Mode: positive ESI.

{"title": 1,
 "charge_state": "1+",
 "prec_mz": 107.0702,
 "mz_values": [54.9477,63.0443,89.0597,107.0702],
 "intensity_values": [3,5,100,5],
 "assignment": ["","C2H7O2+ (loss of C2H4O)","C4H9O2+ (loss of H2O)","precursor"]}
-> Composition C4H11O3+; not identified further. Confidence 1.00. Eluted at 10.7 min.
Chance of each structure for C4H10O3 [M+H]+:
Diethylene glycol, OCCOCCO 0.11
1,2,4-Butanetriol, OCCC(O)CO 0.07
3-methoxypropane-1,2-diol, COCC(O)CO 0.04
other 0.78

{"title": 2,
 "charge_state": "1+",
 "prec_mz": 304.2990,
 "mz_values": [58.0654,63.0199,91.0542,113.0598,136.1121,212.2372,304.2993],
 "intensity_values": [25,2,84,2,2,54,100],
 "assignment": ["C3H8N+","","C7H7+","","","C14H30N+ (loss of C7H8)","precursor"]}
-> Benzododecinium, CCCCCCCCCCCC[N+](C)(C)Cc1ccccc1 or a close isomer (C21H38N, [M]+). Class: Benzene and substituted derivatives. Confidence 0.97. Eluted at 10.8 min.
Chance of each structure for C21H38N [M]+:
Benzododecinium, CCCCCCCCCCCC[N+](C)(C)Cc1ccccc1 0.97
other 0.03

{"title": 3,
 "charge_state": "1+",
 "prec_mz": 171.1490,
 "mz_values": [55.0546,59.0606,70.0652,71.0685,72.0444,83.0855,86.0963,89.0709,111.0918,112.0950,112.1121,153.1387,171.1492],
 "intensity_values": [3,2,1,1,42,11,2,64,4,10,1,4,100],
 "assignment": ["C4H7+","","","","C3H6NO+ (loss of C6H13N)","C6H11+ (loss of C3H8N2O)","","C3H9N2O+ (loss of C6H10)","C6H11N2+ (loss of C3H8O)","","","C9H17N2+ (loss of H2O)","precursor"]}
-> Ion C9H19N2O+, likely [M+H]+ of C9H18N2O; structure open. Confidence 0.91. Eluted at 10.8 min.
Chance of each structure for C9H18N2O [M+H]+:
3-Cyclohexyl-1,1-dimethylurea, CN(C)C(=O)NC1CCCCC1 0.28
other 0.72

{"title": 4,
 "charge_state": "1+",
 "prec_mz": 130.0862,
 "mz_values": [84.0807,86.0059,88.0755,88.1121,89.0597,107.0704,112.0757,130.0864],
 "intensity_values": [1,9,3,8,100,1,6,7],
 "assignment": ["","","","","C4H9O2+ (loss of C2H3N)","","C6H10NO+ (loss of H2O)","precursor"]}
-> Composition C6H12NO2+; not identified further. Confidence 0.98. Eluted at 10.8 min.

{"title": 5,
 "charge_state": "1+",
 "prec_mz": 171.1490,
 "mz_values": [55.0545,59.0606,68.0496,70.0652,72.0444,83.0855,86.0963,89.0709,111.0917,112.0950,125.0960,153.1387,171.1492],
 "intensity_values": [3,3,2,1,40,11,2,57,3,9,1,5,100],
 "assignment": ["C4H7+","C2H7N2+","","","C3H6NO+ (loss of C6H13N)","C6H11+ (loss of C3H8N2O)","","C3H9N2O+ (loss of C6H10)","C6H11N2+ (loss of C3H8O)","","","C9H17N2+ (loss of H2O)","precursor"]}
-> Ion C9H19N2O+, likely [M+H]+ of C9H18N2O; structure open. Confidence 0.90. Eluted at 10.7 min.
Chance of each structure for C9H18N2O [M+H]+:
3-Cyclohexyl-1,1-dimethylurea, CN(C)C(=O)NC1CCCCC1 0.28
other 0.72

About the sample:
Acquired on: Thermo Exactive Plus Orbitrap
This injection: method: HILIC, positive mode; run type: blank
Project: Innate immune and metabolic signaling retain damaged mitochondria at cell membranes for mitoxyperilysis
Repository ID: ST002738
